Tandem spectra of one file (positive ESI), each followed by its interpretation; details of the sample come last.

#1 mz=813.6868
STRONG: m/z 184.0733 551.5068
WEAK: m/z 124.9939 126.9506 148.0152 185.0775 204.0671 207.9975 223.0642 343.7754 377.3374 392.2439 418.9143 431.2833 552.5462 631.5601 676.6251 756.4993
SM 42:2;O2, C47H93N2O6P, [M+H]+; sphingomyelin by its class-specific fragments. tR 6.8 min.
Assigned peaks: m/z 148.0152 C4H7NO3P+

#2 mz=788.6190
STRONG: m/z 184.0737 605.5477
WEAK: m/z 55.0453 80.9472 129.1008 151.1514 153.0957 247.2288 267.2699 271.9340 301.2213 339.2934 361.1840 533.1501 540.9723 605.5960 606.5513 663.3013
Level 3: PC 36:1 | C44H86NO8P | [M+H]+. tR 6.8 min.
Assigned peaks: m/z 605.5477 C39H73O4+

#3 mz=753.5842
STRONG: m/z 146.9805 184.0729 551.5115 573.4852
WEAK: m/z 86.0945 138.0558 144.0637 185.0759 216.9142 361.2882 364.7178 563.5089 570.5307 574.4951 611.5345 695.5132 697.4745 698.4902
Not annotated. tR 8.8 min.

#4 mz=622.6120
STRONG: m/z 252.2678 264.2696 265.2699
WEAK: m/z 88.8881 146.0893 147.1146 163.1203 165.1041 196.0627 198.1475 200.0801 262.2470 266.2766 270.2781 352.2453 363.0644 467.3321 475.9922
[M+H]+ of Cer 18:1;O2/22:0, C40H79NO3 (rule-based lipid annotation). tR 9.6 min.
Assigned peaks: m/z 270.2781 C17H36NO+; m/z 264.2696 C18H34N+; m/z 252.2678 C17H34N+; m/z 198.1475 C11H20NO2+

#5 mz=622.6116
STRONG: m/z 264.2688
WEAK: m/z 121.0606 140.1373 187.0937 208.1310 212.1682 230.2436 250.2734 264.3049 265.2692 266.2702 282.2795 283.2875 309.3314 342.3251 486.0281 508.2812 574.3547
Fragments are those of a ceramide. Mass fits Cer 18:1;O2/22:0, C40H79NO3, as [M+H]+. tR 9.9 min.
Assigned peaks: m/z 282.2795 C18H36NO+; m/z 264.2688 C18H34N+

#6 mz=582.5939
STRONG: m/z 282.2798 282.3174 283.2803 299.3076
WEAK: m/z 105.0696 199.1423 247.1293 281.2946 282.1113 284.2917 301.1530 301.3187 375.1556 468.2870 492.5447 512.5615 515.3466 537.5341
The ion is C36H76N3O2+. This ion alone may not settle the call. tR 10.5 min.
Assigned peaks: m/z 537.5341 C34H69N2O2+; m/z 492.5447 C34H70N+; m/z 301.3187 C18H41N2O+; m/z 284.2917 C18H38NO+; m/z 282.2798 C18H36NO+; m/z 281.2946 C18H37N2+; m/z 199.1423 C10H19N2O2+; m/z 105.0696 C8H9+

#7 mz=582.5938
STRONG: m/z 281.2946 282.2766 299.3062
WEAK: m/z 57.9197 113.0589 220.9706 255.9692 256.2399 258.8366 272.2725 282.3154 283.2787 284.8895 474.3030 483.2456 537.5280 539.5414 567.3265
The ion is C36H76N3O2+. This ion alone may not settle the call. tR 10.5 min.
Assigned peaks: m/z 299.3062 C18H39N2O+; m/z 282.3154 C19H40N+; m/z 282.2766 C18H36NO+; m/z 281.2946 C18H37N2+; m/z 113.0589 C6H9O2+

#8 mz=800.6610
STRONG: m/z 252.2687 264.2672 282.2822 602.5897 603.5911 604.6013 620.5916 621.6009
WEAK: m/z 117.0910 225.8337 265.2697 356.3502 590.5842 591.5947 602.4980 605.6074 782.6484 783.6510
C46H90NO9+; most likely C46H89NO9 as [M+H]+. No structure assigned. tR 12.1 min.
Assigned peaks: m/z 782.6484 C46H88NO8+; m/z 620.5916 C40H78NO3+; m/z 604.6013 C40H78NO2+; m/z 602.5897 C40H76NO2+; m/z 602.4980 C34H68NO7+; m/z 590.5842 C39H76NO2+; m/z 356.3502 C22H46NO2+; m/z 264.2672 C18H34N+; m/z 252.2687 C17H34N+; m/z 117.0910 C6H13O2+

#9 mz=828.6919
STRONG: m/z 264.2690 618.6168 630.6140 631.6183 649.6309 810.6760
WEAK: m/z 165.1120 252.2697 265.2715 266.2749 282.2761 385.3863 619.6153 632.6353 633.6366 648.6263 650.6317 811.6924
C48H94NO9+; most likely C48H93NO9 as [M+H]+. No structure assigned. tR 12.9 min.
Assigned peaks: m/z 810.6760 C48H92NO8+; m/z 649.6309 C46H81O+; m/z 648.6263 C42H82NO3+; m/z 633.6366 C46H81+; m/z 632.6353 C42H82NO2+; m/z 631.6183 C46H79+; m/z 630.6140 C42H80NO2+; m/z 619.6153 C45H79+; m/z 618.6168 C41H80NO2+; m/z 282.2761 C18H36NO+; m/z 264.2690 C18H34N+; m/z 252.2697 C17H34N+; m/z 165.1120 C7H17O4+
Chance of each structure for C48H93NO9 [M+H]+: CCCCCCCCCCCCCC=CC(O)C(COC1OC(CO)C(O)C(O)C1O)NC(=O)OCCCCCCCCCCCCCCCCCCCCCCC: 0.07; not listed: 0.93

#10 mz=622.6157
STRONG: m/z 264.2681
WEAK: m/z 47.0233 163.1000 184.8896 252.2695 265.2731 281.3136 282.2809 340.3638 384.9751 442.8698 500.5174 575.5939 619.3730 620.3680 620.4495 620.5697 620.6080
[M+H]+ of Cer 18:1;O2/22:0, C40H79NO3 (rule-based lipid annotation). tR 13.0 min.
Assigned peaks: m/z 264.2681 C18H34N+; m/z 252.2695 C17H34N+

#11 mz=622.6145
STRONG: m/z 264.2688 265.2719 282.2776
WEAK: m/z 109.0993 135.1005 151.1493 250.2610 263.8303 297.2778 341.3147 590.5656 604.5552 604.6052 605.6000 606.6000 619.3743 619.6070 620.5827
Level 3: Cer 18:1;O2/22:0 | C40H79NO3 | [M+H]+. tR 13.0 min.
Assigned peaks: m/z 604.6052 C40H78NO2+; m/z 297.2778 C19H37O2+; m/z 282.2776 C18H36NO+; m/z 264.2688 C18H34N+; m/z 135.1005 C6H15O3+

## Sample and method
Mass spectrometer: maXis
Study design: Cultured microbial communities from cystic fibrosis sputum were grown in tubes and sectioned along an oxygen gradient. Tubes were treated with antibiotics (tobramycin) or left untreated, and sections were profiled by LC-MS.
Run type: blank
Study: 3D WinCF Tubes
Repository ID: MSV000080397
